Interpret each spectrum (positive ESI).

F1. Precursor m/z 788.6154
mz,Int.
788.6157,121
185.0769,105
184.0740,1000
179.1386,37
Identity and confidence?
Level 3: PC 36:1 | C44H86NO8P | [M+H]+. Eluted at 1040 s.
Peak formulas, by exact mass: 788.6157 C44H87NO8P+ (precursor); 184.0740 C5H15NO4P+

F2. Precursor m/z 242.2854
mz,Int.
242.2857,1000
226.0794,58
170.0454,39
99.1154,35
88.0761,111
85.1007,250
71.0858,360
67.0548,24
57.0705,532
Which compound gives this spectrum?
Composition C16H36N+; not identified further. Estimated probability 1.00. Eluted at 957 s.
Peak formulas, by exact mass: 242.2857 C16H36N+ (precursor); 85.1007 C6H13+ (C10H23N lost); 71.0858 C5H11+ (C11H25N lost); 57.0705 C4H9+ (C12H27N lost)

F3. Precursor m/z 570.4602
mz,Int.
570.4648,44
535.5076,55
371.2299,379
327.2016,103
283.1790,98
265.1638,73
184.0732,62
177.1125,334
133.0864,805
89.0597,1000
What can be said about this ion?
Ion C29H64NO9+, likely [M+NH4]+ of C29H60O9; structure open. Estimated probability 0.94. Eluted at 1061 s.
Peak formulas, by exact mass: 570.4648 C29H64NO9+ (precursor); 371.2299 C16H35O9+ (C13H29N lost); 327.2016 C14H31O8+; 265.1638 C12H25O6+; 177.1125 C8H17O4+; 133.0864 C6H13O3+; 89.0597 C4H9O2+
Possible structures for C29H60O9 [M+NH4]+ (probability): CCCCCCCCCCCC(C)OCCOCCOCCOCCOCCOCCOCCOCCO: 0.26; CCCCCCCCCCCCCOCCOCCOCCOCCOCCOCCOCCOCCO: 0.14; CCCCCCCCCCC(CC)OCCOCCOCCOCCOCCOCCOCCOCCO (in silico): 0.04; CCCCCCC(CCCCCC)OCCOCCOCCOCCOCCOCCOCCOCCO (in silico): 0.03; not listed: 0.53

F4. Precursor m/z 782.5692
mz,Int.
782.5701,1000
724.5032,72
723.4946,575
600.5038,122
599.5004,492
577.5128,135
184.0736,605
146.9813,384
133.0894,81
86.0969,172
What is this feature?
Composition C42H82NNaO8P+; not identified further. Estimated probability 0.97. Eluted at 960 s.
Peak formulas, by exact mass: 782.5701 C42H82NNaO8P+ (precursor); 723.4946 C39H73NaO8P+ (C3H9N lost); 599.5004 C37H68NaO4+ (C5H14NO4P lost); 146.9813 C2H5NaO4P+; 133.0894 C9H11N+•; 86.0969 C5H12N+

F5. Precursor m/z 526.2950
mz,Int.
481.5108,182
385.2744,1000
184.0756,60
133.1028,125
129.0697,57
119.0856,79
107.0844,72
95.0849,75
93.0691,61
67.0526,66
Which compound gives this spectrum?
Composition C27H45NO7P+; not identified further. Class: Glycerophospholipids. Estimated probability 0.99. Eluted at 1020 s.
Peak formulas, by exact mass: 385.2744 C25H37O3+ (C2H8NO4P lost); 184.0756 C12H10NO+; 129.0697 C10H9+; 119.0856 C9H11+; 95.0849 C7H11+

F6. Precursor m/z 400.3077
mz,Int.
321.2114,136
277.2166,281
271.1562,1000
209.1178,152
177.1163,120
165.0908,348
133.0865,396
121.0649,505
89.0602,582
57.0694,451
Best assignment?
Composition C22H42NO5+; not identified further. Class: Benzene and substituted derivatives. Estimated probability 1.00. Eluted at 989 s.
Peak formulas, by exact mass: 271.1562 C14H23O5+ (C8H19N lost); 209.1178 C12H17O3+ (C10H25NO2 lost); 165.0908 C10H13O2+; 121.0649 C8H9O+; 57.0694 C4H9+

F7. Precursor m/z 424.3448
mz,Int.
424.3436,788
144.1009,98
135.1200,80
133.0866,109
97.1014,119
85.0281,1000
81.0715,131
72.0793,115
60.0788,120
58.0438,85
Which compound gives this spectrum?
Composition C25H46NO4+; not identified further. Estimated probability 0.99. Eluted at 952 s.
Peak formulas, by exact mass: 424.3436 C25H46NO4+ (precursor); 97.1014 C7H13+; 85.0281 C4H5O2+

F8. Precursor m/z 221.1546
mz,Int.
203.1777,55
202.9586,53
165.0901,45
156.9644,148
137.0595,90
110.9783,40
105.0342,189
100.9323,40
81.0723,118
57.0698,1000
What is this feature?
Composition C14H21O2+; not identified further. Estimated probability 0.97. Eluted at 887 s.
Peak formulas, by exact mass: 137.0595 C8H9O2+ (C6H12 lost); 105.0342 C7H5O+ (C7H16O lost); 57.0698 C4H9+ (C10H12O2 lost)

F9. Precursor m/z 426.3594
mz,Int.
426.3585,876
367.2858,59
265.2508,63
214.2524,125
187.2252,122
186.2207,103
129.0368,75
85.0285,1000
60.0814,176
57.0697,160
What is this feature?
[M+H]+ of CAR 18:1, C25H47NO4 (rule-based lipid annotation). Eluted at 976 s.
Peak formulas, by exact mass: 426.3585 C25H48NO4+ (precursor); 367.2858 C22H39O4+ (C3H9N lost); 214.2524 C14H32N+; 85.0285 C4H5O2+; 60.0814 C3H10N+; 57.0697 C4H9+

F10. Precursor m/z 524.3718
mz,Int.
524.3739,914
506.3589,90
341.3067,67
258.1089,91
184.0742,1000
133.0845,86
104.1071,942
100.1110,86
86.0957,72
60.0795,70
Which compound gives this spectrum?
Level 3: LPC 18:0 | C26H54NO7P | [M+H]+. Eluted at 1017 s.
Peak formulas, by exact mass: 524.3739 C26H55NO7P+ (precursor); 341.3067 C21H41O3+ (C5H14NO4P lost); 184.0742 C5H15NO4P+; 104.1071 C5H14NO+; 86.0957 C5H12N+

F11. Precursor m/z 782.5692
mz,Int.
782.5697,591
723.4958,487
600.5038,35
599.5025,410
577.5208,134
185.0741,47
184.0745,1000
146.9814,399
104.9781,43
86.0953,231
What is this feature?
Composition C42H82NNaO8P+; not identified further. Estimated probability 0.97. Eluted at 1022 s.
Peak formulas, by exact mass: 782.5697 C42H82NNaO8P+ (precursor); 723.4958 C39H73NaO8P+ (C3H9N lost); 146.9814 C2H5NaO4P+

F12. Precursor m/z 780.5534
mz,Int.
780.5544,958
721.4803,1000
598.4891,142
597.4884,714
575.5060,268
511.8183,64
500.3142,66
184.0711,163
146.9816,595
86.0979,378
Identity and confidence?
Ion C42H80NNaO8P+, likely [M+Na]+ of C42H80NO8P; structure open. Estimated probability 0.94. Eluted at 962 s.
Peak formulas, by exact mass: 780.5544 C42H80NNaO8P+ (precursor); 721.4803 C39H71NaO8P+ (C3H9N lost); 575.5060 C37H67O4+; 146.9816 C2H5NaO4P+

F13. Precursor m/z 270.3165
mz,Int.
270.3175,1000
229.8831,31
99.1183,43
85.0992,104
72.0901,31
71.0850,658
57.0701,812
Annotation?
Composition C18H40N+; not identified further. Estimated probability 1.00. Eluted at 993 s.
Peak formulas, by exact mass: 270.3175 C18H40N+ (precursor); 71.0850 C5H11+ (C13H29N lost); 57.0701 C4H9+

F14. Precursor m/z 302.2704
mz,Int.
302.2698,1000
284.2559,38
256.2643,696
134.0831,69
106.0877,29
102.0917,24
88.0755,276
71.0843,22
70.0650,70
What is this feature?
Ion C17H36NO3+, likely [M+H]+ of C17H35NO3; structure open. Estimated probability 0.97. Eluted at 902 s.
Peak formulas, by exact mass: 302.2698 C17H36NO3+ (precursor); 256.2643 C16H34NO+ (CH2O2 lost); 88.0755 C4H10NO+; 70.0650 C4H8N+

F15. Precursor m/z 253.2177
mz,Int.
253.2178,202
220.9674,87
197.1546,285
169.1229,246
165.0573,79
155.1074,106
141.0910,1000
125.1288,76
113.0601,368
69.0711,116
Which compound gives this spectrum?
Composition C16H29O2+; not identified further. Estimated probability 0.99. Eluted at 899 s.
Peak formulas, by exact mass: 253.2178 C16H29O2+ (precursor); 197.1546 C12H21O2+ (C4H8 lost); 169.1229 C10H17O2+ (C6H12 lost); 155.1074 C9H15O2+ (C7H14 lost); 141.0910 C8H13O2+ (C8H16 lost); 113.0601 C6H9O2+ (C10H20 lost)

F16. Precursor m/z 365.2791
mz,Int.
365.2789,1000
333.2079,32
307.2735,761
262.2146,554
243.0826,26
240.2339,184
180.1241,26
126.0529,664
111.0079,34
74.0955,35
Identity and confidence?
Lauramidopropyl betaine, CCCCCCCCCCCC(=O)NCCC[N+](C)(C)CC(=O)[O-] or a close isomer (C19H38N2O3, [M+Na]+). Class: Carboxylic acids and derivatives. Estimated probability 0.92. Eluted at 907 s.
Peak formulas, by exact mass: 365.2789 C19H38N2NaO3+ (precursor); 262.2146 C15H29NNaO+ (C4H9NO2 lost); 240.2339 C15H30NO+ (C4H8NNaO2 lost); 126.0529 C4H9NNaO2+; 111.0079 C5H3O3+
Possible structures for C19H38N2O3 [M+Na]+ (probability): Lauramidopropyl betaine, CCCCCCCCCCCC(=O)NCCC[N+](C)(C)CC(=O)[O-]: 0.92; not listed: 0.08

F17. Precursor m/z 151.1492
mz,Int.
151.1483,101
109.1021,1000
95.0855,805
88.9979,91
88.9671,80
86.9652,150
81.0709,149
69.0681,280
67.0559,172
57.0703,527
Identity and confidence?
Composition C11H19+; not identified further. Estimated probability 1.00. Eluted at 885 s.
Peak formulas, by exact mass: 151.1483 C11H19+ (precursor); 109.1021 C8H13+ (C3H6 lost); 95.0855 C7H11+ (C4H8 lost); 81.0709 C6H9+ (C5H10 lost); 57.0703 C4H9+ (C7H10 lost)

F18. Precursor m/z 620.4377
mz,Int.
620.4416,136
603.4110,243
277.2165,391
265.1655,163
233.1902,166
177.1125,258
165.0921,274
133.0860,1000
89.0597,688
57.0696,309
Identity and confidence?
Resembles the [M+NH4]+ spectrum of Nonoxynol-9 (CCCCCCCCCc1ccc(OCCOCCOCCOCCOCCOCCOCCOCCOCCO)cc1, m/z 634.4525); the precursor differs by -CH2. 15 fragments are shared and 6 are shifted. So [M+NH4]+ of C32H58O10. The link is tentative. Eluted at 996 s.
Peak formulas, by exact mass: 620.4416 C32H62NO10+ (precursor); 603.4110 C32H59O10+ (NH3 lost); 277.2165 C18H29O2+; 233.1902 C16H25O+; 177.1125 C8H17O4+; 165.0921 C10H13O2+; 133.0860 C6H13O3+; 89.0597 C4H9O2+; 57.0696 C4H9+

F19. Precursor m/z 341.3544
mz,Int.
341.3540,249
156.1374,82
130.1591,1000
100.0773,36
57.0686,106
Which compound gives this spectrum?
Ion C21H45N2O+, likely [M+H]+ of C21H44N2O; structure open. Estimated probability 0.99. Eluted at 1036 s.
Peak formulas, by exact mass: 341.3540 C21H45N2O+ (precursor); 130.1591 C8H20N+
Possible structures for C21H44N2O [M+H]+ (probability): 1,1-dibutyl-3-dodecylurea, CCCCCCCCCCCCNC(=O)N(CCCC)CCCC: 0.48; not listed: 0.52

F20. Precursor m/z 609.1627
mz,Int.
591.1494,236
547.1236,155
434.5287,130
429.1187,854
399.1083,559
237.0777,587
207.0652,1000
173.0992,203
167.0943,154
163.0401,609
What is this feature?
Ion C31H29O13+, likely [M+H]+ of C31H28O13; structure open. Estimated probability 0.92. Eluted at 931 s.
Peak formulas, by exact mass: 591.1494 C31H27O12+ (H2O lost); 547.1236 C29H23O11+ (C2H6O2 lost); 429.1187 C22H21O9+ (C9H8O4 lost); 399.1083 C21H19O8+; 237.0777 C12H13O5+; 207.0652 C11H11O4+; 163.0401 C9H7O3+

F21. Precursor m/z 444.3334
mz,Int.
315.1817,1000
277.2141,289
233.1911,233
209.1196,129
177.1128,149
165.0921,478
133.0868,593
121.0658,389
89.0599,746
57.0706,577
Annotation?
Composition C24H46NO6+; not identified further. Estimated probability 1.00. Eluted at 990 s.
Peak formulas, by exact mass: 315.1817 C16H27O6+ (C8H19N lost); 233.1911 C16H25O+; 209.1196 C15H15N+•; 165.0921 C10H13O2+; 121.0658 C8H9O+; 57.0706 C4H9+

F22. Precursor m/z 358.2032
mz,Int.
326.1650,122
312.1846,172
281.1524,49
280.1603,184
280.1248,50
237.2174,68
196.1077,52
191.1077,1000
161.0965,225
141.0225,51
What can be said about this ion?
Composition C21H28NO4+; not identified further. Estimated probability 1.00. Eluted at 889 s.
Peak formulas, by exact mass: 191.1077 C12H15O2+ (C9H13NO2 lost); 161.0965 C11H13O+ (C10H15NO3 lost)

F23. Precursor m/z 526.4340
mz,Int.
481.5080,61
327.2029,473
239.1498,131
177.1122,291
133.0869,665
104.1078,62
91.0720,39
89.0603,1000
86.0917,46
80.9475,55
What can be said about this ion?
Ion C27H60NO8+, likely [M+NH4]+ of C27H56O8; structure open. Estimated probability 0.96. Eluted at 1060 s.
Peak formulas, by exact mass: 327.2029 C14H31O8+ (C13H29N lost); 239.1498 C10H23O6+
Possible structures for C27H56O8 [M+NH4]+ (probability): CCCCCCCCCCCCCOCCOCCOCCOCCOCCOCCOCCO: 0.19; CCCCCCCCCCCC(C)OCCOCCOCCOCCOCCOCCOCCO (in silico): 0.10; not listed: 0.71

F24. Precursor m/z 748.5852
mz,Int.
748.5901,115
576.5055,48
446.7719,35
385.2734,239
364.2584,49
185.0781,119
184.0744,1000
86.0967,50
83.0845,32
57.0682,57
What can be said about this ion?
phosphatidylcholine; PC 33:0; C41H82NO8P; [M+H]+. Eluted at 983 s.
Peak formulas, by exact mass: 748.5901 C41H83NO8P+ (precursor); 184.0744 C5H15NO4P+; 86.0967 C5H12N+

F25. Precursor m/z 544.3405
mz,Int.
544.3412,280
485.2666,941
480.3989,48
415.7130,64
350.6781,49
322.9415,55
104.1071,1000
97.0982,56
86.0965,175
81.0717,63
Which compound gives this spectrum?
Lipid LPC 18:1 (C26H52NO7P, [M+Na]+); chains and positions are not fixed. This ion alone may not settle the call. Estimated probability 0.91. Eluted at 1070 s.
Peak formulas, by exact mass: 544.3412 C26H52NNaO7P+ (precursor); 485.2666 C23H43NaO7P+ (C3H9N lost); 104.1071 C5H14NO+; 86.0965 C5H12N+

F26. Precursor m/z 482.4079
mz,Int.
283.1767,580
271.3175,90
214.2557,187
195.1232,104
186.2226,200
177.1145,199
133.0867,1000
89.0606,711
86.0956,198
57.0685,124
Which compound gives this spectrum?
Ion C25H56NO7+, likely [M+NH4]+ of C25H52O7; structure open. Estimated probability 0.93. Eluted at 1067 s.
Peak formulas, by exact mass: 283.1767 C12H27O7+ (C13H29N lost); 195.1232 C8H19O5+; 186.2226 C12H28N+
Possible structures for C25H52O7 [M+NH4]+ (probability): CCCCCCCCCCCCCOCCOCCOCCOCCOCCOCCO: 0.50; not listed: 0.50

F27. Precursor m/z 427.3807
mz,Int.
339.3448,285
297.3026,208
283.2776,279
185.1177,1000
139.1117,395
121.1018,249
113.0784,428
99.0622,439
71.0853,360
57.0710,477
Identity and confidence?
Ion C26H51O4+, likely [M+H]+ of C26H50O4; structure open. Estimated probability 0.91. Eluted at 1032 s.
Peak formulas, by exact mass: 185.1177 C10H17O3+; 139.1117 C9H15O+; 121.1018 C9H13+; 71.0853 C5H11+; 57.0710 C4H9+

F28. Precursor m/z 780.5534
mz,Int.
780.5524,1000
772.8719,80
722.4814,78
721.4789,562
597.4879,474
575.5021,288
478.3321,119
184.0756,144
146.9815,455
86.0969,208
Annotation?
Ion C42H80NNaO8P+, likely [M+Na]+ of C42H80NO8P; structure open. Class: Glycerophospholipids. Estimated probability 0.93. Eluted at 929 s.
Peak formulas, by exact mass: 780.5524 C42H80NNaO8P+ (precursor); 721.4789 C39H71NaO8P+ (C3H9N lost); 478.3321 C24H49NO6P+; 184.0756 C12H10NO+; 146.9815 C2H5NaO4P+; 86.0969 C5H12N+

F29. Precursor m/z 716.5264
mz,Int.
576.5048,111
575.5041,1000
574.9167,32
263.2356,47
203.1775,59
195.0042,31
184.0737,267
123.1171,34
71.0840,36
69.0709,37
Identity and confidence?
Composition C39H75NO8P+; not identified further. Estimated probability 1.00. Eluted at 1031 s.
Peak formulas, by exact mass: 575.5041 C37H67O4+ (C2H8NO4P lost); 184.0737 C5H15NO4P+

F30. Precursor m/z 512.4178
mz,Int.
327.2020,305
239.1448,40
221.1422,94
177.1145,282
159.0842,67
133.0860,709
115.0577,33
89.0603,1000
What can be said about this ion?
Composition C26H58NO8+; not identified further. Class: Organooxygen compounds. Estimated probability 0.99. Eluted at 1037 s.
Peak formulas, by exact mass: 327.2020 C14H31O8+ (C12H27N lost); 177.1145 C11H15NO+•; 133.0860 C6H13O3+; 89.0603 C4H9O2+

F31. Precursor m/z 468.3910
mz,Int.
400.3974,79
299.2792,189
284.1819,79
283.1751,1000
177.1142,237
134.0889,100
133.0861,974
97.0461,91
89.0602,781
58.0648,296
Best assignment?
Composition C24H54NO7+; not identified further. Class: Organooxygen compounds. Estimated probability 0.95. Eluted at 1038 s.
Peak formulas, by exact mass: 283.1751 C12H27O7+ (C12H27N lost)

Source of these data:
Organism or sample type: Mus musculus
Instrument: 6545 Q-TOF LC/MS
Sample metadata: treatment: ARDS, LPS; health: ARDS; extract: chloroform-methanol-water (1:3:1); latitude and longitude as deposited: 40.00 N, 83.02 W; material: bronchoalveolar lavage fluid
Study: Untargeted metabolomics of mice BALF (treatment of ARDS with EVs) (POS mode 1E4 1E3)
